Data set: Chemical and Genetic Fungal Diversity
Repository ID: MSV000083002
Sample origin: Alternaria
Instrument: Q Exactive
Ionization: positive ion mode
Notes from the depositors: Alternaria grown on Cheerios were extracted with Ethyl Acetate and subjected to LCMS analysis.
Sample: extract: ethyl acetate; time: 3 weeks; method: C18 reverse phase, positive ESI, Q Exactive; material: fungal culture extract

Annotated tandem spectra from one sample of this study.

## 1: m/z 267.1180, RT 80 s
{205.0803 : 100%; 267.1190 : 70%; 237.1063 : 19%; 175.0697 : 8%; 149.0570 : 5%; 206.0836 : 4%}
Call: Unassigned.

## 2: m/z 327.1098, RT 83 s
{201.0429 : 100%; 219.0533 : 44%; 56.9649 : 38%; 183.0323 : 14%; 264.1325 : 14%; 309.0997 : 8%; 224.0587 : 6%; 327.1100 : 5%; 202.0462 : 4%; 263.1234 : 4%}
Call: No confident match or formula.

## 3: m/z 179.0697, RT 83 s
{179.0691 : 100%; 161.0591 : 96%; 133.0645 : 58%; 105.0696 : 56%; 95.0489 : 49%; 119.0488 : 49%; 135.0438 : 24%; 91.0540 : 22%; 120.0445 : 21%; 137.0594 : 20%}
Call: Ion C10H11O3+, likely [M+H]+ of C10H10O3; structure open.
Annotated peaks: m/z 91.0540 C7H7+ (C3H4O3 lost) | m/z 95.0489 C6H7O+ (C4H4O2 lost) | m/z 105.0696 C8H9+ (C2H2O3 lost) | m/z 119.0488 C8H7O+ (C2H4O2 lost) | m/z 133.0645 C9H9O+ (CH2O2 lost) | m/z 135.0438 C8H7O2+ (C2H4O lost) | m/z 137.0594 C8H9O2+ (C2H2O lost) | m/z 161.0591 C10H9O2+ (H2O lost) | m/z 179.0691 precursor

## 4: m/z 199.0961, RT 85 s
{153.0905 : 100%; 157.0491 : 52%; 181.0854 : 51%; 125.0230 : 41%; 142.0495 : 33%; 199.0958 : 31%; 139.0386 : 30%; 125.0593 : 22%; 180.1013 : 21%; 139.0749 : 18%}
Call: Ion C10H15O4+, likely [M+H]+ of C10H14O4; structure open.
Annotated peaks: m/z 125.0230 C6H5O3+ (C4H10O lost) | m/z 125.0593 C7H9O2+ (C3H6O2 lost) | m/z 139.0386 C7H7O3+ (C3H8O lost) | m/z 139.0749 C8H11O2+ (C2H4O2 lost) | m/z 153.0905 C9H13O2+ (CH2O2 lost) | m/z 157.0491 C7H9O4+ (C3H6 lost) | m/z 181.0854 C10H13O3+ (H2O lost) | m/z 199.0958 precursor

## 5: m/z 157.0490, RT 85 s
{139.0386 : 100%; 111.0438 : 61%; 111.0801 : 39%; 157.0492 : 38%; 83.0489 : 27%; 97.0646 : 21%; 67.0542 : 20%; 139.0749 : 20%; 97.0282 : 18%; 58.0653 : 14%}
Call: Ion formula C7H9O4+; adduct and structure open. May be an in-source fragment of 4.
Annotated peaks: m/z 67.0542 C5H7+ (C2H2O4 lost) | m/z 83.0489 C5H7O+ (C2H2O3 lost) | m/z 97.0282 C5H5O2+ (C2H4O2 lost) | m/z 111.0438 C6H7O2+ (CH2O2 lost) | m/z 139.0386 C7H7O3+ (H2O lost) | m/z 157.0492 precursor

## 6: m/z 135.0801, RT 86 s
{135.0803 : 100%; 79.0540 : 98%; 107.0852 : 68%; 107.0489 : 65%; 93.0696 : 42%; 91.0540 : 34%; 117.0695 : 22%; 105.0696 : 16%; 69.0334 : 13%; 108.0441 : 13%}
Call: Ion formula C9H11O+; adduct and structure open.
Annotated peaks: m/z 69.0334 C4H5O+ (C5H6 lost) | m/z 79.0540 C6H7+ (C3H4O lost) | m/z 91.0540 C7H7+ (C2H4O lost) | m/z 93.0696 C7H9+ (C2H2O lost) | m/z 105.0696 C8H9+ (CH2O lost) | m/z 107.0489 C7H7O+ (C2H4 lost) | m/z 107.0852 C8H11+ (CO lost) | m/z 117.0695 C9H9+ (H2O lost) | m/z 135.0803 precursor

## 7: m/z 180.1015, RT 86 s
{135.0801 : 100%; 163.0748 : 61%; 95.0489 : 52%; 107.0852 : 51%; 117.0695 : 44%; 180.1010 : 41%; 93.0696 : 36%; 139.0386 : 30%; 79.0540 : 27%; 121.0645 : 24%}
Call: Ion formula C10H14NO2+; adduct and structure open.
Annotated peaks: m/z 79.0540 C6H7+ (C4H7NO2 lost) | m/z 93.0696 C7H9+ (C3H5NO2 lost) | m/z 95.0489 C6H7O+ (C4H7NO lost) | m/z 107.0852 C8H11+ (C2H3NO2 lost) | m/z 117.0695 C9H9+ (CH5NO2 lost) | m/z 121.0645 C8H9O+ (C2H5NO lost) | m/z 135.0801 C9H11O+ (CH3NO lost) | m/z 163.0748 C10H11O2+ (NH3 lost) | m/z 180.1010 precursor

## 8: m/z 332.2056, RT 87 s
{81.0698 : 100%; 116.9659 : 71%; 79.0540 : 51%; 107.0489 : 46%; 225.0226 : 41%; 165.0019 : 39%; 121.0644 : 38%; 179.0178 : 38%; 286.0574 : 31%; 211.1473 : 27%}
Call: Ion C16H30NO6+, likely [M+NH4]+ of C16H26O6; structure open.
Annotated peaks: m/z 79.0540 C6H7+ | m/z 81.0698 C6H9+ | m/z 107.0489 C7H7O+ | m/z 121.0644 C8H9O+

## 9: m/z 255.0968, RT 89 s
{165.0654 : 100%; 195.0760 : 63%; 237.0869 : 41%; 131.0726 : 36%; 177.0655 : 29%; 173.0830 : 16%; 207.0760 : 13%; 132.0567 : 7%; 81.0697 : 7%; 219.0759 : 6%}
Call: Ion formula C11H15N2O5+; adduct and structure open. Likely class: Benzene and substituted derivatives.
Annotated peaks: m/z 81.0697 C6H9+ (C5H6N2O5 lost) | m/z 131.0726 C9H9N+• | m/z 165.0654 C8H9N2O2+ (C3H6O3 lost) | m/z 177.0655 C9H9N2O2+ (C2H6O3 lost) | m/z 195.0760 C9H11N2O3+ (C2H4O2 lost) | m/z 207.0760 C10H11N2O3+ (CH4O2 lost) | m/z 219.0759 C11H11N2O3+ (2 H2O lost) | m/z 237.0869 C11H13N2O4+ (H2O lost)

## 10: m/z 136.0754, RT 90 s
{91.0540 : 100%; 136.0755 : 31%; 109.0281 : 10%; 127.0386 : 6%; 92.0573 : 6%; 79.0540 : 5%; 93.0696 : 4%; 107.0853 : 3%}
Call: Ion formula C8H10NO+; adduct and structure open.
Annotated peaks: m/z 79.0540 C6H7+ (C2H3NO lost) | m/z 91.0540 C7H7+ (CH3NO lost) | m/z 93.0696 C7H9+ (HNCO lost) | m/z 136.0755 precursor

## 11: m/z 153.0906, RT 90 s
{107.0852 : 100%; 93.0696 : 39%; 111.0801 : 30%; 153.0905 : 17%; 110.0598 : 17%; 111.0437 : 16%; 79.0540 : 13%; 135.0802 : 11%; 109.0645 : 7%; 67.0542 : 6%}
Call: Ion formula C9H13O2+; adduct and structure open.
Annotated peaks: m/z 67.0542 C5H7+ (C4H6O2 lost) | m/z 79.0540 C6H7+ (C3H6O2 lost) | m/z 93.0696 C7H9+ (C2H4O2 lost) | m/z 107.0852 C8H11+ (CH2O2 lost) | m/z 109.0645 C7H9O+ (C2H4O lost) | m/z 111.0437 C6H7O2+ (C3H6 lost) | m/z 111.0801 C7H11O+ (C2H2O lost) | m/z 135.0802 C9H11O+ (H2O lost) | m/z 153.0905 precursor

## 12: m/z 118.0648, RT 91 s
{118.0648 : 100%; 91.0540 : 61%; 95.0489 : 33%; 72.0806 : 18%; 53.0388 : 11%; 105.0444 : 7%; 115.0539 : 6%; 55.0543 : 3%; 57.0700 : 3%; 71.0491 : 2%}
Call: Ion formula C8H8N+; adduct and structure open.
Annotated peaks: m/z 53.0388 C4H5+ (C4H3N lost) | m/z 91.0540 C7H7+ (HCN lost) | m/z 118.0648 precursor

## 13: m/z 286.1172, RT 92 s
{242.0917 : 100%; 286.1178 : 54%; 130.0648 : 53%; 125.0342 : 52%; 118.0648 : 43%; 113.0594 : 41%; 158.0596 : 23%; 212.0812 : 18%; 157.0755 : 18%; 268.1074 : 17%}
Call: Ion C15H16N3O3+, likely [M+H]+ of C15H15N3O3; structure open.
Possible structures (probability): CC(O)C1NC(=O)C(=Cc2c[nH]c3ccccc23)NC1=O as [M+H]+ (in silico), p=11% | CC(O)C1NC(=O)C2CC3(O)c4ccccc4NC3N2C1=O as [M+H-H2O]+, p=5% | 3-(3-hydroxypropylamino)-4-(1H-indol-3-yl)pyrrole-2,5-dione, O=C1NC(=O)C(c2c[nH]c3ccccc23)=C1NCCCO as [M+H]+, p=4% | other, p=80%
Annotated peaks: m/z 113.0594 C6H9O2+ (C9H7N3O lost) | m/z 118.0648 C8H8N+ (C7H8N2O3 lost) | m/z 125.0342 C5H5N2O2+ (C10H11NO lost) | m/z 130.0648 C9H8N+ (C6H8N2O3 lost) | m/z 157.0755 C10H9N2+ (C5H7NO3 lost) | m/z 158.0596 C10H8NO+ (C5H8N2O2 lost) | m/z 212.0812 C12H10N3O+ (C3H6O2 lost) | m/z 242.0917 C13H12N3O2+ (C2H4O lost) | m/z 268.1074 C15H14N3O2+ (H2O lost) | m/z 286.1178 precursor

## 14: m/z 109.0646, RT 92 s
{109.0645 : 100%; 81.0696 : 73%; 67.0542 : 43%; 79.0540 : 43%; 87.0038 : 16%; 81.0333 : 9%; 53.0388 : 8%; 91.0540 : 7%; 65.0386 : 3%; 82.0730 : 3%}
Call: Ion formula C7H9O+; adduct and structure open.
Annotated peaks: m/z 53.0388 C4H5+ (C3H4O lost) | m/z 65.0386 C5H5+ (C2H4O lost) | m/z 67.0542 C5H7+ (C2H2O lost) | m/z 79.0540 C6H7+ (CH2O lost) | m/z 81.0333 C5H5O+ (C2H4 lost) | m/z 81.0696 C6H9+ (CO lost) | m/z 91.0540 C7H7+ (H2O lost) | m/z 109.0645 precursor

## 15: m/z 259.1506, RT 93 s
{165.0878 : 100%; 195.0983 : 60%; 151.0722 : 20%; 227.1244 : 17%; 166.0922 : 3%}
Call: Ion C9H19N6O3+, likely [M+H]+ of C9H18N6O3; structure open. Likely class: Triazines.
Possible structures for C9H18N6O3 [M+H]+ (probability): COCNc1nc(NCOC)nc(NCOC)n1, p=45% | COCNc1nc(N)nc(N(COC)COC)n1, p=24% | other, p=31%
Annotated peaks: m/z 165.0878 C6H9N6+ (C3H10O3 lost) | m/z 195.0983 C7H11N6O+ (C2H8O2 lost) | m/z 227.1244 C8H15N6O2+ (CH4O lost)

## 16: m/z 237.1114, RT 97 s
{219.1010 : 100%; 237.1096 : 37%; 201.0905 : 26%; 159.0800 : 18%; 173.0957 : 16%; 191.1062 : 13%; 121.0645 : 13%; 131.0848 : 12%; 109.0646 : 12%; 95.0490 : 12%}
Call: Ion C13H17O4+, likely [M+H]+ of C13H16O4; structure open.
Annotated peaks: m/z 95.0490 C6H7O+ (C7H10O3 lost) | m/z 109.0646 C7H9O+ (C6H8O3 lost) | m/z 121.0645 C8H9O+ (C5H8O3 lost) | m/z 131.0848 C10H11+ (C3H6O4 lost) | m/z 159.0800 C11H11O+ (C2H6O3 lost) | m/z 173.0957 C12H13O+ (CH2O2 + H2O lost) | m/z 191.1062 C12H15O2+ (CH2O2 lost) | m/z 201.0905 C13H13O2+ (2 H2O lost) | m/z 219.1010 C13H15O3+ (H2O lost) | m/z 237.1096 precursor

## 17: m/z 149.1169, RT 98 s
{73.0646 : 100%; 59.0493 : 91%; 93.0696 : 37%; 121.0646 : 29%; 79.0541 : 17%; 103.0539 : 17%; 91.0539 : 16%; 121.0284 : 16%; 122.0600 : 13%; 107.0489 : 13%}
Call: Ion C7H17O3+, likely [M+H]+ of C7H16O3; structure open. Likely class: Organooxygen compounds.
Annotated peaks: m/z 59.0493 C3H7O+ (C4H10O2 lost) | m/z 73.0646 C4H9O+ (C3H8O2 lost) | m/z 79.0541 C6H7+ (CH10O3 lost)

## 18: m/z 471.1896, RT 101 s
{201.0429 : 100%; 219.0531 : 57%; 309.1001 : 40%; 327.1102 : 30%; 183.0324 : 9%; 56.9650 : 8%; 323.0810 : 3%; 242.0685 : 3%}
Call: Unknown.

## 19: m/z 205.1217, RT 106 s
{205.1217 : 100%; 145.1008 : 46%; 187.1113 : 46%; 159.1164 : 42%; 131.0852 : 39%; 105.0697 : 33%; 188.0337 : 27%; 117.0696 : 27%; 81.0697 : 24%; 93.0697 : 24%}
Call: Ion formula C13H17O2+; adduct and structure open.
Annotated peaks: m/z 81.0697 C6H9+ (C7H8O2 lost) | m/z 93.0697 C7H9+ (C6H8O2 lost) | m/z 105.0697 C8H9+ (C5H8O2 lost) | m/z 117.0696 C9H9+ (C4H8O2 lost) | m/z 131.0852 C10H11+ (C3H6O2 lost) | m/z 145.1008 C11H13+ (C2H4O2 lost) | m/z 159.1164 C12H15+ (CH2O2 lost) | m/z 187.1113 C13H15O+ (H2O lost) | m/z 205.1217 precursor

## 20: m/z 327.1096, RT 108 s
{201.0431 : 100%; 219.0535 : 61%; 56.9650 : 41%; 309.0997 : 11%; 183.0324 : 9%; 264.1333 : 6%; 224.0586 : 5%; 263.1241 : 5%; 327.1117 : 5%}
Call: Unassigned.

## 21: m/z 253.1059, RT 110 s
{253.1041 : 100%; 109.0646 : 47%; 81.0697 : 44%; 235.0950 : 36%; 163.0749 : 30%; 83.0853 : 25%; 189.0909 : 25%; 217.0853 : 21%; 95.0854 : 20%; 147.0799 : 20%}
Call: No annotation.

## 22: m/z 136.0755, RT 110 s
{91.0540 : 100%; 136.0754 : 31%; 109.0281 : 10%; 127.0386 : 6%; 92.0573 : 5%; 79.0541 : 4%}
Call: Ion formula C8H10NO+; adduct and structure open.
Annotated peaks: m/z 91.0540 C7H7+ (CH3NO lost) | m/z 136.0754 precursor

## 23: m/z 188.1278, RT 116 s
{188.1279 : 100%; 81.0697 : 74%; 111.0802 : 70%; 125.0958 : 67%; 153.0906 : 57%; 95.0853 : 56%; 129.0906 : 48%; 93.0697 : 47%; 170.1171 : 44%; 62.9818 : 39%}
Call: Ion formula C9H18NO3+; adduct and structure open.
Annotated peaks: m/z 81.0697 C6H9+ (C3H9NO3 lost) | m/z 93.0697 C7H9+ (C2H9NO3 lost) | m/z 95.0853 C7H11+ (C2H7NO3 lost) | m/z 111.0802 C7H11O+ (C2H7NO2 lost) | m/z 125.0958 C8H13O+ (CH5NO2 lost) | m/z 129.0906 C7H13O2+ (C2H5NO lost) | m/z 153.0906 C9H13O2+ (H2O + NH3 lost) | m/z 170.1171 C9H16NO2+ (H2O lost) | m/z 188.1279 precursor

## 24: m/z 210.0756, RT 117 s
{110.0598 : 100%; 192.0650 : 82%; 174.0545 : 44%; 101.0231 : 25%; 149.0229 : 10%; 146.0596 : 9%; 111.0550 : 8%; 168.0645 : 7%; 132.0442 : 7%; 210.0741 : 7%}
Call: Ion C10H12NO4+, likely [M+H]+ of C10H11NO4; structure open.
Possible structures for C10H11NO4 [M+H]+ (probability): 4-(2-hydroxyanilino)-4-oxobutanoic acid, O=C(O)CCC(=O)Nc1ccccc1O, p=38% | 4-(2-amino-5-hydroxyphenyl)-4-oxobutanoic acid, Nc1ccc(O)cc1C(=O)CCC(=O)O, p=6% | other, p=56%
Annotated peaks: m/z 101.0231 C4H5O3+ (C6H7NO lost) | m/z 110.0598 C6H8NO+ (C4H4O3 lost) | m/z 132.0442 C8H6NO+ (C2H6O3 lost) | m/z 146.0596 C9H8NO+ (CH2O2 + H2O lost) | m/z 149.0229 C8H5O3+ (C2H7NO lost) | m/z 168.0645 C8H10NO3+ (C2H2O lost) | m/z 174.0545 C10H8NO2+ (2 H2O lost) | m/z 192.0650 C10H10NO3+ (H2O lost) | m/z 210.0741 precursor

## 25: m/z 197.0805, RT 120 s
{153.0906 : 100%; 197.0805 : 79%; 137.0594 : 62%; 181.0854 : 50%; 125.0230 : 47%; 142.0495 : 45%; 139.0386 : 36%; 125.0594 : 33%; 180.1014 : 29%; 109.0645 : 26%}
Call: Ion formula C10H13O4+; adduct and structure open.
Annotated peaks: m/z 109.0645 C7H9O+ (C3H4O3 lost) | m/z 125.0230 C6H5O3+ (C4H8O lost) | m/z 125.0594 C7H9O2+ (C3H4O2 lost) | m/z 137.0594 C8H9O2+ (C2H4O2 lost) | m/z 139.0386 C7H7O3+ (C3H6O lost) | m/z 153.0906 C9H13O2+ (CO2 lost) | m/z 197.0805 precursor

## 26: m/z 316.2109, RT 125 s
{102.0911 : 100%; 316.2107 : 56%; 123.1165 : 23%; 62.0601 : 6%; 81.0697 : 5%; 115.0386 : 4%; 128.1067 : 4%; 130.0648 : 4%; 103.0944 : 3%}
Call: Ion C16H30NO5+, likely [M+H]+ of C16H29NO5; structure open.
Possible structures for C16H29NO5 [M+H]+ (probability): COC(=O)CCC(=O)OCCN1C(C)(C)CC(O)CC1(C)C, p=11% | CC1(C)CC(OC(=O)CCCC(=O)O)CC(C)(C)N1CCO (in silico), p=3% | COC(=O)CCC(=O)OC1CC(C)(C)N(CCO)C(C)(C)C1 (in silico), p=3% | other, p=83%
Annotated peaks: m/z 62.0601 C2H8NO+ | m/z 81.0697 C6H9+ | m/z 102.0911 C5H12NO+ | m/z 123.1165 C9H15+ (C7H15NO5 lost) | m/z 316.2107 precursor

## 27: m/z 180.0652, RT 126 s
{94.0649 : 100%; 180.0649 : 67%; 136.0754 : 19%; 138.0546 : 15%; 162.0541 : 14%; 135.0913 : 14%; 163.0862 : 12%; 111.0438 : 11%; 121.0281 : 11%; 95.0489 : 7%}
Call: Ion formula C9H10NO3+; adduct and structure open.
Annotated peaks: m/z 94.0649 C6H8N+ (C3H2O3 lost) | m/z 95.0489 C6H7O+ (C3H3NO2 lost) | m/z 111.0438 C6H7O2+ (C3H3NO lost) | m/z 121.0281 C7H5O2+ (C2H5NO lost) | m/z 136.0754 C8H10NO+ (CO2 lost) | m/z 138.0546 C7H8NO2+ (C2H2O lost) | m/z 162.0541 C9H8NO2+ (H2O lost) | m/z 180.0649 precursor

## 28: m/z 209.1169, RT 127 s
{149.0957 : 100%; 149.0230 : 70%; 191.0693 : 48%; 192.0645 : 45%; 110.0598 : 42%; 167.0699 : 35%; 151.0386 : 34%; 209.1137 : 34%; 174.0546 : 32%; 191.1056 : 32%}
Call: Ion formula C12H17O3+; adduct and structure open.
Annotated peaks: m/z 149.0957 C10H13O+ (C2H4O2 lost) | m/z 151.0386 C8H7O3+ (C4H10 lost) | m/z 167.0699 C9H11O3+ (C3H6 lost) | m/z 191.1056 C12H15O2+ (H2O lost)

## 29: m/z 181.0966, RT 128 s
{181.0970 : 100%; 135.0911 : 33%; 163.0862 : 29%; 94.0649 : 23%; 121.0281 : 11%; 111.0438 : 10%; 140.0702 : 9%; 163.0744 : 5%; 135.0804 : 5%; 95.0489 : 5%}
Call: Ion formula C9H13N2O2+; adduct and structure open.
Annotated peaks: m/z 94.0649 C6H8N+ (C3H5NO2 lost) | m/z 95.0489 C6H7O+ (C3H6N2O lost) | m/z 111.0438 C6H7O2+ (C3H6N2 lost) | m/z 121.0281 C7H5O2+ (C2H8N2 lost) | m/z 135.0911 C8H11N2+ (CH2O2 lost) | m/z 140.0702 C7H10NO2+ (C2H3N lost) | m/z 163.0862 C9H11N2O+ (H2O lost) | m/z 181.0970 precursor

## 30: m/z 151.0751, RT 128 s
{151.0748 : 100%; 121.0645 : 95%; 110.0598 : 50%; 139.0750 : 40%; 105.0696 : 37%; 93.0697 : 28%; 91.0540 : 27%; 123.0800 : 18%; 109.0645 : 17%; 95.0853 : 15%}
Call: Ion formula C9H11O2+; adduct and structure open.
Annotated peaks: m/z 91.0540 C7H7+ (C2H4O2 lost) | m/z 93.0697 C7H9+ (C2H2O2 lost) | m/z 95.0853 C7H11+ (C2O2 lost) | m/z 105.0696 C8H9+ (CH2O2 lost) | m/z 109.0645 C7H9O+ (C2H2O lost) | m/z 121.0645 C8H9O+ (CH2O lost) | m/z 123.0800 C8H11O+ (CO lost) | m/z 151.0748 precursor

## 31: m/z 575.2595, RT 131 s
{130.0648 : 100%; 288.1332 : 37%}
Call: No annotation.

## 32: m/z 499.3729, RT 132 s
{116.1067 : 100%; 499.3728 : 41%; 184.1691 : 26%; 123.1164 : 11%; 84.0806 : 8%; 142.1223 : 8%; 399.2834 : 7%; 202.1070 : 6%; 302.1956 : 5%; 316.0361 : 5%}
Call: Ion C27H51N2O6+, likely [M+H]+ of C27H50N2O6; structure open.
Annotated peaks: m/z 84.0806 C5H10N+ | m/z 116.1067 C6H14NO+ | m/z 123.1164 C9H15+ | m/z 142.1223 C8H16NO+ | m/z 184.1691 C11H22NO+ | m/z 202.1070 C9H16NO4+ | m/z 302.1956 C15H28NO5+ (C12H23NO lost) | m/z 399.2834 C21H39N2O5+ (C6H12O lost) | m/z 499.3728 precursor

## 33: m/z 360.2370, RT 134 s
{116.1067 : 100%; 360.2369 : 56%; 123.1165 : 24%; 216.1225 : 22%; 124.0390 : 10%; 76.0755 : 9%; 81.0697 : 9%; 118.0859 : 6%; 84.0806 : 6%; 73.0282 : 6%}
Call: Ion C18H34NO6+, likely [M+H]+ of C18H33NO6; structure open.
Annotated peaks: m/z 73.0282 C3H5O2+ | m/z 76.0755 C3H10NO+ | m/z 81.0697 C6H9+ | m/z 84.0806 C5H10N+ | m/z 116.1067 C6H14NO+ | m/z 118.0859 C5H12NO2+ | m/z 123.1165 C9H15+ | m/z 124.0390 C6H6NO2+ | m/z 216.1225 C10H18NO4+ (C8H16O2 lost) | m/z 360.2369 precursor

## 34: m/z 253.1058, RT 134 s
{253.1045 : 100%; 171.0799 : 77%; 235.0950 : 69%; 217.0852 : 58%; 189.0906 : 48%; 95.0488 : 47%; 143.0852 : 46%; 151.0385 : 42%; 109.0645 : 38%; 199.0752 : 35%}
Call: No confident match or formula.

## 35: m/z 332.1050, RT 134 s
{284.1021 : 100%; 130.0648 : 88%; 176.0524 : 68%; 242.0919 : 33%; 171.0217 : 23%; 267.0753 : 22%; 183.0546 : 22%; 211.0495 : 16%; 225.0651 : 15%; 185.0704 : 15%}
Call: Ion C16H18N3O3S+, likely [M+H]+ of C16H17N3O3S; structure open. Likely class: Indoles and derivatives.
Possible structures for C16H17N3O3S [M+H]+ (probability): CSC1(Cc2c[nH]c3ccccc23)NC(=O)C(C(C)=O)NC1=O (in silico), p=11% | CSC1(CO)C(=O)NC(=Cc2c[nH]c3ccccc23)C(=O)N1C, p=5% | other, p=84%
Annotated peaks: m/z 130.0648 C9H8N+ | m/z 176.0524 C10H10NS+ (C6H8N2O3 lost) | m/z 183.0546 C11H7N2O+ (C5H11NO2S lost) | m/z 185.0704 C11H9N2O+ (C5H9NO2S lost) | m/z 211.0495 C12H7N2O2+ (C4H11NOS lost) | m/z 225.0651 C13H9N2O2+ (C3H9NOS lost) | m/z 242.0919 C13H12N3O2+ (C3H6OS lost) | m/z 267.0753 C15H11N2O3+ (CH7NS lost) | m/z 284.1021 C15H14N3O3+ (CH4S lost)

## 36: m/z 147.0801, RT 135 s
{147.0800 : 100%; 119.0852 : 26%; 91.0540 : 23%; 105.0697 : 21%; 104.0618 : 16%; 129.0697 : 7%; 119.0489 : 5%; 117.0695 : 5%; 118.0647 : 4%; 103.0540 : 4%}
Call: Ion formula C10H11O+; adduct and structure open. Likely class: Benzene and substituted derivatives.
Annotated peaks: m/z 91.0540 C7H7+ (C3H4O lost) | m/z 103.0540 C8H7+ (C2H4O lost) | m/z 104.0618 C8H8+• | m/z 105.0697 C8H9+ (C2H2O lost) | m/z 117.0695 C9H9+ (CH2O lost) | m/z 119.0489 C8H7O+ (C2H4 lost) | m/z 119.0852 C9H11+ (CO lost) | m/z 129.0697 C10H9+ (H2O lost) | m/z 147.0800 precursor

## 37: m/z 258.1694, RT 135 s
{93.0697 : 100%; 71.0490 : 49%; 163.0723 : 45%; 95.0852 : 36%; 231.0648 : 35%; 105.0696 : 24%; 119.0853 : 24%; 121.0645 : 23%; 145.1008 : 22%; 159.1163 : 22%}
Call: Ion C13H24NO4+, likely [M+NH4]+ of C13H20O4; structure open.
Annotated peaks: m/z 71.0490 C4H7O+ (C9H17NO3 lost) | m/z 93.0697 C7H9+ (C6H15NO4 lost) | m/z 95.0852 C7H11+ (C6H13NO4 lost) | m/z 105.0696 C8H9+ (C5H15NO4 lost) | m/z 119.0853 C9H11+ (C4H13NO4 lost) | m/z 121.0645 C8H9O+ (C5H15NO3 lost) | m/z 145.1008 C11H13+ (C2H11NO4 lost) | m/z 159.1163 C12H15+ (CH9NO4 lost)

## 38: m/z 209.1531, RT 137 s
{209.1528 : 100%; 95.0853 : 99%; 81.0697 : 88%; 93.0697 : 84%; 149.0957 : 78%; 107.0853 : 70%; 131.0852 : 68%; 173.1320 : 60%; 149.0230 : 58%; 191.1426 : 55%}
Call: Ion formula C13H21O2+; adduct and structure open.
Annotated peaks: m/z 81.0697 C6H9+ (C7H12O2 lost) | m/z 93.0697 C7H9+ (C6H12O2 lost) | m/z 95.0853 C7H11+ (C6H10O2 lost) | m/z 107.0853 C8H11+ (C5H10O2 lost) | m/z 131.0852 C10H11+ (C3H10O2 lost) | m/z 149.0957 C10H13O+ (C3H8O lost) | m/z 173.1320 C13H17+ (2 H2O lost) | m/z 191.1426 C13H19O+ (H2O lost) | m/z 209.1528 precursor
